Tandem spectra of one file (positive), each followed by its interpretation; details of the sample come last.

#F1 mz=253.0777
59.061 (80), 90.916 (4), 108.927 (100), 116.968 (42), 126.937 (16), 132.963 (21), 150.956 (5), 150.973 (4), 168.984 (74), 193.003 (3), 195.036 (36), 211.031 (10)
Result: Not annotated. Retention time: 1159 s.

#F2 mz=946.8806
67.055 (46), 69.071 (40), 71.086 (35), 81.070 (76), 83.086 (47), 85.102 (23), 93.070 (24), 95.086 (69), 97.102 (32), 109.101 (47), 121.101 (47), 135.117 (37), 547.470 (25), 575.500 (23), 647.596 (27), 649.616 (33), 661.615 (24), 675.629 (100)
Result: Composition C60H116NO6+; not identified further. Confidence 0.98. Retention time: 1179 s.
Annotated peaks: 675.629 C44H83O4+; 661.615 C43H81O4+; 649.616 C42H81O4+; 135.117 C10H15+; 121.101 C9H13+; 109.101 C8H13+; 97.102 C7H13+; 95.086 C7H11+; 93.070 C7H9+; 85.102 C6H13+; 83.086 C6H11+; 81.070 C6H9+; 71.086 C5H11+; 69.071 C5H9+; 67.055 C5H7+

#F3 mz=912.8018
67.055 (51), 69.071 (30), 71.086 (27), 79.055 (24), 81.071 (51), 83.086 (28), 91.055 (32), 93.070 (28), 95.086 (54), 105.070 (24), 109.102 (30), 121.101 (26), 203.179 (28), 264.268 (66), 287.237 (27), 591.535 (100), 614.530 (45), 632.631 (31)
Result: C58H106NO6+; most likely C58H102O6 as [M+NH4]+. No structure assigned. Likely class: Glycerolipids. Confidence 0.99. Retention time: 1120 s.
Annotated peaks: 614.530 C40H70O4+•; 591.535 C38H71O4+; 287.237 C20H31O+; 203.179 C15H23+; 121.101 C9H13+; 109.102 C8H13+; 105.070 C8H9+; 95.086 C7H11+; 93.070 C7H9+; 91.055 C7H7+; 83.086 C6H11+; 81.071 C6H9+; 79.055 C6H7+; 71.086 C5H11+; 69.071 C5H9+; 67.055 C5H7+

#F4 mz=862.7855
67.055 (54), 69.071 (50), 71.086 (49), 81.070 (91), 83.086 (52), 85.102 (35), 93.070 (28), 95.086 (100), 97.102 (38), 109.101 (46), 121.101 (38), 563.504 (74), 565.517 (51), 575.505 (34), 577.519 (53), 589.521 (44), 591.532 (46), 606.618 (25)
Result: Composition C54H104NO6+; not identified further. Likely class: Glycerolipids. Confidence 1.00. Retention time: 1132 s.
Annotated peaks: 606.618 C40H80NO2+; 589.521 C38H69O4+; 577.519 C37H69O4+; 575.505 C37H67O4+; 563.504 C36H67O4+; 121.101 C9H13+; 109.101 C8H13+; 97.102 C7H13+; 95.086 C7H11+; 93.070 C7H9+; 85.102 C6H13+; 83.086 C6H11+; 81.070 C6H9+; 71.086 C5H11+; 69.071 C5H9+; 67.055 C5H7+

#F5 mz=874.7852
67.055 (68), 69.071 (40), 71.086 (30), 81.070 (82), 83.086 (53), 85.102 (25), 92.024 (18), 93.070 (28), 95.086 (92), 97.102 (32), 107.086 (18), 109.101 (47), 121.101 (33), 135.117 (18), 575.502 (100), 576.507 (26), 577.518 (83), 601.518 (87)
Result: Lipid: TG 52:3 (C55H100O6, [M+NH4]+). Sum composition; the individual chains are not resolved. Retention time: 1163 s.
Annotated peaks: 135.117 C10H15+; 121.101 C9H13+; 109.101 C8H13+; 107.086 C8H11+; 97.102 C7H13+; 95.086 C7H11+; 93.070 C7H9+; 85.102 C6H13+; 83.086 C6H11+; 81.070 C6H9+; 71.086 C5H11+; 69.071 C5H9+; 67.055 C5H7+

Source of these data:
Species: Homo sapiens
MS platform: Q-Exactive MS
Study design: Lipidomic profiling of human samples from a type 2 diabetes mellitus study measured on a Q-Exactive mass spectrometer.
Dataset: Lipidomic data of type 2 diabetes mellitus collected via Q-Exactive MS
